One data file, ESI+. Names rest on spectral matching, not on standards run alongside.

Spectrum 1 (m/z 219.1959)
89.0599 100
57.0703 60 C4H9+
101.0963 44 C6H13O+
55.0546 38 C4H7+
141.0007 32
107.0705 26 C4H11O3+
95.0494 22
83.0858 16 C6H11+
145.1226 11 C8H17O2+ (C4H10O lost)
163.1334 8 C8H19O3+ (C4H8 lost)
105.0451 7
53.0390 7 C4H5+
73.0649 4 C4H9O+
59.0495 3
Interpretation: The ion is C12H27O3+. Class: Organooxygen compounds. Retention time: 1.0 min. CE 30.

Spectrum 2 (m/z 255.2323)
255.2361 100
109.1014 81 C8H13+
95.0855 66 C7H11+
81.0702 41 C6H9+
69.0700 39 C5H9+
123.1169 37 C9H15+
219.2117 36 C16H27+ (2 H2O lost)
57.0339 33 C3H5O+
85.0650 32 C5H9O+
237.1859 29
83.0858 29 C6H11+
135.1170 28 C10H15+
149.1333 25
179.1803 25
Interpretation: C16H30O2, [M+H]+: FA 16:1 or an isomer (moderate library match). Compound class: fatty acid. Retention time: 1.0 min. CE 30.

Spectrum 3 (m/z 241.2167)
241.2167 100 C15H29O2+ precursor
109.1014 35 C8H13+
95.0859 35 C7H11+
57.0339 22 C3H5O+
81.0699 21 C6H9+
205.1959 20 C15H25+ (2 H2O lost)
69.0702 18 C5H9+
83.0859 16 C6H11+
123.1171 16 C9H15+
85.0651 13 C5H9O+
149.1326 13
135.1166 13
99.0804 12 C6H11O+
97.1011 12 C7H13+
Interpretation: Likely formula C15H28O2 ([M+H]+, ion C15H29O2+). Retention time: 1.0 min. CE 30.

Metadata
Sample origin: Homo sapiens
Acquired on: Thermo Q Exactive Plus Orbitrap
Time: time point 18
Method: HILIC, positive mode
Material: jejunum lumen supernatant
Sample metadata: factor: Time point 18
Project: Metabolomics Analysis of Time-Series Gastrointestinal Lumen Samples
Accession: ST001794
